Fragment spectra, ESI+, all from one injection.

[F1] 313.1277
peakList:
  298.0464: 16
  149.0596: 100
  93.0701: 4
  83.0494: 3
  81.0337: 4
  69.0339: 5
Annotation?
Ion formula probably C15H21O7+. RT = 3.9 min.
Fragment ions: 149.0596: C9H9O2+; 81.0337: C5H5O+; 69.0339: C4H5O+

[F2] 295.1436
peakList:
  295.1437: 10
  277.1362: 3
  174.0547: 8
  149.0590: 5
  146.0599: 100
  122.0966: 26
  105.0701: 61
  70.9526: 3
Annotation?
Ion C18H19N2O2+, likely [M+H]+ of C18H18N2O2; structure open. Likely class: Indoles and derivatives. RT = 3.9 min.
Candidates for C18H18N2O2 [M+H]+, with the chance of each: 21% O=C(Cc1c[nH]c2ccc(O)cc12)NCCc1ccccc1 (in silico); 79% other
Fragment ions: 295.1437: C18H19N2O2+ precursor; 174.0547: C10H8NO2+; 149.0590: C9H9O2+; 146.0599: C9H8NO+; 122.0966: C8H12N+; 105.0701: C8H9+

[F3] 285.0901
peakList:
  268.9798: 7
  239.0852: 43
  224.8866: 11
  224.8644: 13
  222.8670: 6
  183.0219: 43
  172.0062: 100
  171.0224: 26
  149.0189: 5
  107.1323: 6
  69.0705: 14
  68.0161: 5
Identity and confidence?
Ion C12H17N2O4S+, likely [M+H]+ of C12H16N2O4S; structure open. Likely class: Carboxylic acids and derivatives. RT = 3.9 min.
Fragment ions: 239.0852: C11H15N2O2S+ (CH2O2 lost); 183.0219: C7H7N2O2S+; 172.0062: C6H6NO3S+; 171.0224: C6H7N2O2S+; 69.0705: C5H9+

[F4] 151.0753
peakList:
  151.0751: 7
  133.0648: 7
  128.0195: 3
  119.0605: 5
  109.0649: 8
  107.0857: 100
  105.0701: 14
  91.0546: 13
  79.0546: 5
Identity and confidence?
Ion C9H11O2+, likely [M+H]+ of C9H10O2; structure open. Likely class: Benzene and substituted derivatives. RT = 3.9 min.
Candidates for C9H10O2 [M+H]+, with the chance of each: 12% 3,4-Dimethylbenzoic acid, Cc1ccc(C(=O)O)cc1C; 9% Hydrocinnamic acid, O=C(O)CCc1ccccc1; 8% 3,5-dimethylbenzoic acid, Cc1cc(C)cc(C(=O)O)c1; 7% 2,3-dimethylbenzoic acid, Cc1cccc(C(=O)O)c1C; 5% 2,4-dimethylbenzoic acid, Cc1ccc(C(=O)O)c(C)c1; 59% other
Fragment ions: 151.0751: C9H11O2+ precursor; 133.0648: C9H9O+ (H2O lost); 109.0649: C7H9O+ (C2H2O lost); 107.0857: C8H11+ (CO2 lost); 105.0701: C8H9+ (CH2O2 lost); 91.0546: C7H7+ (C2H4O2 lost); 79.0546: C6H7+ (C3H4O2 lost)

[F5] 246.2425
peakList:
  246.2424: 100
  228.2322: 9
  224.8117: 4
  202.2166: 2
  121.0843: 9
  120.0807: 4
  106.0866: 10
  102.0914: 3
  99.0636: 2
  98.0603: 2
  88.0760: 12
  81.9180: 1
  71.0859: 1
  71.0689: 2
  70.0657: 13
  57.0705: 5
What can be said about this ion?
Composition C14H32NO2+; not identified further. RT = 4.0 min.
Fragment ions: 246.2424: C14H32NO2+ precursor; 228.2322: C14H30NO+ (H2O lost); 202.2166: C12H28NO+ (C2H4O lost); 71.0859: C5H11+; 57.0705: C4H9+

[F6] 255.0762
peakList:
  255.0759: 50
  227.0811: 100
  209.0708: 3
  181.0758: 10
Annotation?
Ion C14H11N2O3+, likely [M+H]+ of C14H10N2O3; structure open. RT = 4.1 min.
Candidates for C14H10N2O3 [M+H]+, with the chance of each: 15% 9H-Pyrido(3,4-b)indole-3-carboxylic acid, 1-acetyl-, CC(=O)c1nc(C(=O)O)cc2c1[nH]c1ccccc12; 5% O=C(O)c1cc2c([nH]c3ccccc32)c(C=CO)n1 (in silico); 3% 5-methyl-4-oxo-1H-1,10-phenanthroline-2-carboxylic acid, Cc1cc2cccnc2c2[nH]c(C(=O)O)cc(=O)c12; 77% other
Fragment ions: 255.0759: C14H11N2O3+ precursor; 227.0811: C13H11N2O2+ (CO lost); 181.0758: C12H9N2+ (C2H2O3 lost)

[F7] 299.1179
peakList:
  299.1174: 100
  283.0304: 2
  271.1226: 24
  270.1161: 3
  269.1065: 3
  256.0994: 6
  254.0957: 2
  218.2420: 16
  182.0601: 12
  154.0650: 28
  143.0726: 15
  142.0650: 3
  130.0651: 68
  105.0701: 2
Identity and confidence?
Ion formula probably C20H15N2O+. RT = 4.1 min.
Fragment ions: 299.1174: C20H15N2O+ precursor; 271.1226: C19H15N2+ (CO lost); 269.1065: C19H13N2+ (CH2O lost); 182.0601: C12H8NO+; 154.0650: C11H8N+; 143.0726: C10H9N+•; 142.0650: C10H8N+; 130.0651: C9H8N+

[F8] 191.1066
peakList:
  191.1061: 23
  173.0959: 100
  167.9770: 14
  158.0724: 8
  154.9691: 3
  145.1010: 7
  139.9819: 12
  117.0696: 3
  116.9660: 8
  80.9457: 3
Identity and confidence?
Composition C12H15O2+; not identified further. RT = 4.1 min.
Candidates for C12H14O2 [M+H]+, with the chance of each: 14% Ligustilide, CCCC=C1OC(=O)C2=C1CCC=C2; 86% other
Fragment ions: 191.1061: C12H15O2+ precursor; 173.0959: C12H13O+ (H2O lost); 145.1010: C11H13+ (CH2O2 lost)

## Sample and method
Organism or sample type: Bacillus subtilis
Instrument: Q Exactive HF
Preparation in this study: Bacterial cultures with pooled xenobiotics sampled at several time points; LC-MS/MS on a Q Exactive HF.
Run details: time: time point 0; method: Q Exactive HF
Project: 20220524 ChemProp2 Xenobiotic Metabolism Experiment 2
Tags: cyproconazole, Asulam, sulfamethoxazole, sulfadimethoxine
